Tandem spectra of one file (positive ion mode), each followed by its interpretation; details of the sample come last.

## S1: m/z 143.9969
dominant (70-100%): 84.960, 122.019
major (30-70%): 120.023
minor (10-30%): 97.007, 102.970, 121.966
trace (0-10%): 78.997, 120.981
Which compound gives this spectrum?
No confident match or formula. Retention time: 169 s.

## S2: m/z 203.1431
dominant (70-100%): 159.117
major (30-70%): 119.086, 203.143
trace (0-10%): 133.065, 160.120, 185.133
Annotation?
Assigned ions: 159.117 C12H15+, 119.086 C9H11+. Ion formula C14H19O+; adduct and structure open. Possibly formed in the source. Estimated probability 0.99. Retention time: 177 s.

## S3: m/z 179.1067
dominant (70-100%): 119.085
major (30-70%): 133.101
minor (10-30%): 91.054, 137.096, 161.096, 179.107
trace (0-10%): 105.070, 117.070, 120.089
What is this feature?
Peaks explained: 133.101 C10H13+, 119.085 C9H11+. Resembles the [M+H-H2O]+ spectrum of 3-hydroxy-4,6-nonadienoic acid (CCC=CC=CC(O)CC(=O)O, m/z 153.0910); the precursor differs by +C2H2. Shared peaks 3, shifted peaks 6. That gives C11H15O2+. Suggests C2H2 more (two carbons and a double bond). Treat the relationship as a lead only. Retention time: 163 s.

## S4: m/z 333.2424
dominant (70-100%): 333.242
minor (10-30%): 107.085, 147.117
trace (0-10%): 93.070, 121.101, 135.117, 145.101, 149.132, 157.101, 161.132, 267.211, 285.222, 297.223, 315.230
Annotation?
Fragment formulas: 267.211 C20H27+, 149.132 C11H17+, 147.117 C11H15+, 107.085 C8H11+. Ion formula C21H33O3+; adduct and structure open. Class: Steroids and steroid derivatives. Estimated probability 1.00. Retention time: 175 s.

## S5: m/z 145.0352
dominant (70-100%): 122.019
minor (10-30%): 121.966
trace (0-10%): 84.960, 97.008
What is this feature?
Unknown. Retention time: 164 s.

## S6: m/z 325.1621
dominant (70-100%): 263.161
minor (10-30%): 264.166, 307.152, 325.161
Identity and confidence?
Fragment formulas: 307.152 C15H24NaO5+, 263.161 C14H24NaO3+. C15H26NaO6+; most likely C15H26O6 as [M+Na]+. No structure assigned. Estimated probability 0.99. Retention time: 177 s.

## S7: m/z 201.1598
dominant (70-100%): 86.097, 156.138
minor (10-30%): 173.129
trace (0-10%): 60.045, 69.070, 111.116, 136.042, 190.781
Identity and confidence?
Fragments: 173.129 C8H17N2O2+, 156.138 C9H18NO+, 86.097 C5H12N+, 60.045 C2H6NO+. Ion formula C10H21N2O2+; adduct and structure open. Estimated probability 0.98. Retention time: 166 s.

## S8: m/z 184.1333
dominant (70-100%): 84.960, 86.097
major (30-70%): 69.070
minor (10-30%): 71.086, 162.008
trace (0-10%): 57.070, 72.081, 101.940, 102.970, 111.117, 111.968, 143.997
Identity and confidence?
Main product ions: 86.097 C5H12N+, 71.086 C5H11+, 69.070 C5H9+. Ion formula C10H18NO2+; adduct and structure open. Estimated probability 1.00. Retention time: 167 s.

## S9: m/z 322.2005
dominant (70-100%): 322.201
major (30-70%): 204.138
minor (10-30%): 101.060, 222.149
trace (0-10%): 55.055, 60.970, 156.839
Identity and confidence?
Peaks explained: 222.149 C13H20NO2+, 204.138 C13H18NO+, 101.060 C5H9O2+, 55.055 C4H7+. Ion formula C18H28NO4+; adduct and structure open. Estimated probability 1.00. Retention time: 170 s.

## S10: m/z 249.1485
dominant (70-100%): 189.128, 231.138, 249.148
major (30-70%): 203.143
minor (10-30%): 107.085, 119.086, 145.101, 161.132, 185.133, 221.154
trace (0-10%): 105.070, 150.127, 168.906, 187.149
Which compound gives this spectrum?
Fragments: 231.138 C15H19O2+, 203.143 C14H19O+, 189.128 C13H17O+, 185.133 C14H17+. Ion formula C15H21O3+; adduct and structure open. Estimated probability 1.00. Retention time: 177 s.

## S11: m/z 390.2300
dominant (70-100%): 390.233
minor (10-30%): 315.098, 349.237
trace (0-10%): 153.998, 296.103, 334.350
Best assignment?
Unassigned. Retention time: 172 s.

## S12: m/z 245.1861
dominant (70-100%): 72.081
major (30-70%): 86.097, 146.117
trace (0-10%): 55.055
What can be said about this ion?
Peaks explained: 146.117 C7H16NO2+, 72.081 C4H10N+. C12H25N2O3+; most likely C12H24N2O3 as [M+H]+. No structure assigned. Class: Carboxylic acids and derivatives. Estimated probability 1.00. Retention time: 162 s.

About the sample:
Source: Rattus norvegicus
Mass spectrometer: Q Exactive
Study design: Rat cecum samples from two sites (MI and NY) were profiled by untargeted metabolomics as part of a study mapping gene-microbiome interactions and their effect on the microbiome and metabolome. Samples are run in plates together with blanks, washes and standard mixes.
Setting: site NY
Method: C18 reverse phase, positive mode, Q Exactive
Material: cecum
Extract: 50% MeOH
Data set: CMI - SEED - Cecum Metabolomics
